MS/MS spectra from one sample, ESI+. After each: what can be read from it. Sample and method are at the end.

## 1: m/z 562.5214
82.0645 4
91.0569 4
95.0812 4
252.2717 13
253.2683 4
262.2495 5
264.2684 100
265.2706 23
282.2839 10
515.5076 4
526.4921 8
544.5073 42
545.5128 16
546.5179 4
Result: Likely formula C36H67NO3 ([M+H]+, ion C36H68NO3+). Class: Sphingolipids. RT 9.2 min.
Peak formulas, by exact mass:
- 544.5073 = C36H66NO2+
- 264.2684 = C18H34N+
- 82.0645 = C5H8N+

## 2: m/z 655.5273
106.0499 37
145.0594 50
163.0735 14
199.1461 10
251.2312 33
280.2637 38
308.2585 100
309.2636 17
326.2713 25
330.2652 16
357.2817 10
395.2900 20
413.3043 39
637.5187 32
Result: Likely formula C37H70N2O7 ([M+H]+, ion C37H71N2O7+). RT 9.0 min.
Peak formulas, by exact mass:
- 395.2900 = C22H39N2O4+
- 330.2652 = C21H34N2O+•
- 326.2713 = C22H34N2+•
- 308.2585 = C19H34NO2+
- 280.2637 = C18H34NO+
- 145.0594 = C5H9N2O3+
- 106.0499 = C3H8NO3+
Possible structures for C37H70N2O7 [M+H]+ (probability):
- CC(C)CCCCCCCCCCCC(=O)OC(CCCCCCCCCCCC(C)C)CC(=O)NCC(=O)NC(CO)C(=O)O (49%)
- NAGlySer 15:0/17:0, CCCCCCCCCCCCCCC(=O)OC(CCCCCCCC)CCCCCCCC(=O)NCC(=O)NC(CO)C(=O)O (5%)
- none of these (46%)

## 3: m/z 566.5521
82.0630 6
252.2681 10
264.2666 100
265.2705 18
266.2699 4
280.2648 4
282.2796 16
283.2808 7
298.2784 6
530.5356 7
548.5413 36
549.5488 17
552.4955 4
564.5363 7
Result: [M+H]+ of Cer 18:1;O2/18:0, C36H71NO3 (rule-based lipid annotation). RT 8.4 min.
Peak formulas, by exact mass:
- 264.2666 = C18H34N+
- 252.2681 = C17H34N+

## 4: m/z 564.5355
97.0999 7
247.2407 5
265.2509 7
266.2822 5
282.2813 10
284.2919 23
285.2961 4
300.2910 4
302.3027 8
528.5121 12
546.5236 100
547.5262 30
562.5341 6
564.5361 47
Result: Likely formula C36H69NO3 ([M+H]+, ion C36H70NO3+). RT 9.4 min.
Peak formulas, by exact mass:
- 546.5236 = C36H68NO2+
- 528.5121 = C36H66NO+
- 266.2822 = C18H36N+
- 265.2509 = C18H33O+
- 247.2407 = C18H31+
- 97.0999 = C7H13+

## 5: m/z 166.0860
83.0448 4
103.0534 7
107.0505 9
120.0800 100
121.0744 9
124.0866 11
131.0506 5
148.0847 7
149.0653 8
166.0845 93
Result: [M+H]+ of Phenylalanine (C9H11NO2); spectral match. NC(Cc1ccccc1)C(=O)O. RT 9.8 min.
Peak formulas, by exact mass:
- 166.0845 = precursor
- 120.0800 = C8H10N+
- 103.0534 = C8H7+

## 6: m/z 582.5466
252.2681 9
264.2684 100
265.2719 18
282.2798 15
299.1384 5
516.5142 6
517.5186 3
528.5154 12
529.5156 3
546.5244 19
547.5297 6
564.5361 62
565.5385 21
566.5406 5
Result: Likely formula C36H71NO4 ([M+H]+, ion C36H72NO4+). Class: Sphingolipids. RT 8.4 min.
Peak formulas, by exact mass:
- 546.5244 = C36H68NO2+
- 516.5142 = C35H66NO+
- 264.2684 = C18H34N+
- 252.2681 = C17H34N+

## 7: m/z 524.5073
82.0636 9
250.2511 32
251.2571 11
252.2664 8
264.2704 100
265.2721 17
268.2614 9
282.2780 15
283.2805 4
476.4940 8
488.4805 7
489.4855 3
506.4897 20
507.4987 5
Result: Unassigned. RT 9.3 min.

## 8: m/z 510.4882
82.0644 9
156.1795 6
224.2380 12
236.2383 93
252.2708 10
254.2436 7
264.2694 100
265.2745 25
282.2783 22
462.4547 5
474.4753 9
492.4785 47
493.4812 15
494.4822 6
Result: Lipid: Cer 18:1;O2/14:0 (C32H63NO3, [M+H]+). RT 9.0 min.
Peak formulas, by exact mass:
- 282.2783 = C18H36NO+
- 82.0644 = C5H8N+

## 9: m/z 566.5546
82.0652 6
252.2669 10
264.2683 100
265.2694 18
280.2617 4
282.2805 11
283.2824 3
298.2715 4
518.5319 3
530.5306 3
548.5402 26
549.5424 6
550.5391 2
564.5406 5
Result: Unknown. RT 8.4 min.

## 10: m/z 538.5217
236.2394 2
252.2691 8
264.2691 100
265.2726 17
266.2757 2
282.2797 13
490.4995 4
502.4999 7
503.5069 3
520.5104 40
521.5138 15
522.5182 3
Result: Fragments are those of a ceramide. Mass fits Cer 18:1;O2/16:0, C34H67NO3, as [M+H]+. RT 9.6 min.

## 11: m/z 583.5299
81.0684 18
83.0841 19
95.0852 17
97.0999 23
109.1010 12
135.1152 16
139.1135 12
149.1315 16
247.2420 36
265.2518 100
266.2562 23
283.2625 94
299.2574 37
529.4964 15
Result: Likely formula C36H70O5 ([M+H]+, ion C36H71O5+). RT 9.2 min.
Peak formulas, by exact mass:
- 529.4964 = C36H65O2+
- 299.2574 = C18H35O3+
- 283.2625 = C18H35O2+
- 265.2518 = C18H33O+
- 247.2420 = C18H31+
- 149.1315 = C11H17+
- 109.1010 = C8H13+
- 97.0999 = C7H13+
- 95.0852 = C7H11+

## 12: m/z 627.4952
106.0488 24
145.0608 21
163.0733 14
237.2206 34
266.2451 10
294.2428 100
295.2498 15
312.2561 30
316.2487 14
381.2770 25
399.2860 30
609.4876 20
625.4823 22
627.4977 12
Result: Likely formula C35H66N2O7 ([M+H]+, ion C35H67N2O7+). Class: Carboxylic acids and derivatives. RT 8.7 min.
Peak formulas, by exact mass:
- 627.4977 = precursor
- 316.2487 = C20H32N2O+•
- 312.2561 = C21H32N2+•
- 294.2428 = C18H32NO2+
- 237.2206 = C16H29O+
- 145.0608 = C5H9N2O3+
- 106.0488 = C3H8NO3+
Possible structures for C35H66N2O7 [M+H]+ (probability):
- NAGlySer 14:0/16:0, CCCCCCCCCCCCCC(=O)OC(CCCCCCCC)CCCCCCC(=O)NCC(=O)NC(CO)C(=O)O (8%)
- CCCCCCCCCCCCCC(=O)OC(CCCCCCCCCCCCC)CC(=O)NCC(=O)NC(CO)C(=O)O (in silico) (4%)
- CC(C)CCCCCCCCCCC(=O)OC(CCCCCCCCCCC(C)C)CC(=O)NCC(=O)NC(CO)C(=O)O (in silico) (4%)
- none of these (84%)

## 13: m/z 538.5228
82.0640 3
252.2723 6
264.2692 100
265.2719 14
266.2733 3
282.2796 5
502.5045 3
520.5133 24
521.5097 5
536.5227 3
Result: No confident match or formula. RT 9.6 min.

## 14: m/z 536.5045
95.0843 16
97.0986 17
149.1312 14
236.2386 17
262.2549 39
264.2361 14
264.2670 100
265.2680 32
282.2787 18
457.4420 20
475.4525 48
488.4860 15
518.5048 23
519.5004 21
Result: Fragments are those of a ceramide. Mass fits Cer 18:1;O2/16:1, C34H65NO3, as [M+H]+. Double-bond positions are not determined. RT 9.1 min.
Peak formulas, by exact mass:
- 282.2787 = C18H36NO+
- 264.2670 = C18H34N+
- 149.1312 = C11H17+
- 95.0843 = C7H11+

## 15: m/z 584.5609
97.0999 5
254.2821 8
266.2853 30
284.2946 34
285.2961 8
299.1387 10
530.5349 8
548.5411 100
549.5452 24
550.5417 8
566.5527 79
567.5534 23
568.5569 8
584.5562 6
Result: No annotation. RT 8.6 min.

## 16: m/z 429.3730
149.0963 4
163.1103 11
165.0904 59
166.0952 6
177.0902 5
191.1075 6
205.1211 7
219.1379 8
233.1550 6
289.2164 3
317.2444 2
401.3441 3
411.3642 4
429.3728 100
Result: Composition C29H49O2+; not identified further. RT 8.7 min.
Peak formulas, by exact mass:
- 429.3728 = precursor
- 289.2164 = C19H29O2+
- 219.1379 = C14H19O2+
- 205.1211 = C13H17O2+
- 177.0902 = C11H13O2+
- 165.0904 = C10H13O2+
- 163.1103 = C11H15O+
- 149.0963 = C10H13O+
Possible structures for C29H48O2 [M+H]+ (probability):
- Cc1c(C)c2c(c(C)c1O)CCC(C)(C=CCC(C)CCCC(C)CCCC(C)C)O2 (26%)
- none of these (74%)

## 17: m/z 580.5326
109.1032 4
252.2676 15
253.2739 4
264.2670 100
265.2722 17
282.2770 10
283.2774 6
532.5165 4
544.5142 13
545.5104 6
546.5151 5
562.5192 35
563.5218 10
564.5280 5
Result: Likely formula C36H69NO4 ([M+H]+, ion C36H70NO4+). RT 8.5 min.
Peak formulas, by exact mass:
- 562.5192 = C36H68NO3+
- 282.2770 = C18H36NO+
- 264.2670 = C18H34N+
- 252.2676 = C17H34N+

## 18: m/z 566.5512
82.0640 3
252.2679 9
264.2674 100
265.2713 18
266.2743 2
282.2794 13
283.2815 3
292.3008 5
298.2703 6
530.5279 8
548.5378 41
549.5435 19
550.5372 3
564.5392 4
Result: Head-group and chain ions give ceramide: Cer 18:1;O2/18:0, C36H71NO3, [M+H]+. Double-bond positions are not determined. RT 8.5 min.
Peak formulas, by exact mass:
- 548.5378 = C36H70NO2+
- 530.5279 = C36H68NO+
- 282.2794 = C18H36NO+
- 264.2674 = C18H34N+
- 252.2679 = C17H34N+

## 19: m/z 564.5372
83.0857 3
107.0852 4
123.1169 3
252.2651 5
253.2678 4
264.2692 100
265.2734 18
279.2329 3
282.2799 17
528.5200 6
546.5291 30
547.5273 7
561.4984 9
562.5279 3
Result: Fragments are those of a ceramide. Mass fits Cer 18:1;O2/18:1, C36H69NO3, as [M+H]+. RT 9.6 min.

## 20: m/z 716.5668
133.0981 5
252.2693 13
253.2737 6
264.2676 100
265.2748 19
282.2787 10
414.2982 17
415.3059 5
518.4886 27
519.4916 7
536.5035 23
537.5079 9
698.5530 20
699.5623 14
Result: Likely formula C40H77NO9 ([M+H]+, ion C40H78NO9+). RT 8.4 min.
Peak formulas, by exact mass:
- 698.5530 = C40H76NO8+
- 536.5035 = C34H66NO3+
- 282.2787 = C18H36NO+
- 264.2676 = C18H34N+

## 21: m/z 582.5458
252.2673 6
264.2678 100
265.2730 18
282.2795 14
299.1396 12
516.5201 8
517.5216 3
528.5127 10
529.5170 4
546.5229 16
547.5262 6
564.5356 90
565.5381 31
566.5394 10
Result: Likely formula C36H71NO4 ([M+H]+, ion C36H72NO4+). RT 8.4 min.
Peak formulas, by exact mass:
- 546.5229 = C36H68NO2+
- 528.5127 = C36H66NO+
- 264.2678 = C18H34N+
- 252.2673 = C17H34N+

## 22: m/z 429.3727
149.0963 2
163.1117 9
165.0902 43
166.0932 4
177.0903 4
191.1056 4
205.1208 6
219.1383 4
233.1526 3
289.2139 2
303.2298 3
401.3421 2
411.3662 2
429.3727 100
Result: Composition C29H49O2+; not identified further. RT 8.7 min.
Peak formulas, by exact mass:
- 429.3727 = precursor
- 303.2298 = C20H31O2+
- 289.2139 = C19H29O2+
- 233.1526 = C15H21O2+
- 205.1208 = C13H17O2+
- 191.1056 = C12H15O2+
- 177.0903 = C11H13O2+
- 165.0902 = C10H13O2+
- 163.1117 = C11H15O+
- 149.0963 = C10H13O+
Possible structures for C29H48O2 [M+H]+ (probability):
- Cc1c(C)c2c(c(C)c1O)CCC(C)(C=CCC(C)CCCC(C)CCCC(C)C)O2 (26%)
- none of these (74%)

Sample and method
Organism: Homo sapiens
Acquired on: maXis
Study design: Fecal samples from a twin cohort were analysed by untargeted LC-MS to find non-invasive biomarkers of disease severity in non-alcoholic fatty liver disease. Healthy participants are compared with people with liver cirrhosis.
Run details: method: reverse phase C18, ESI positive, maXis II; clinical group: healthy; extract: methanol-water (1:1); material: feces
Dataset: twin study
Accession: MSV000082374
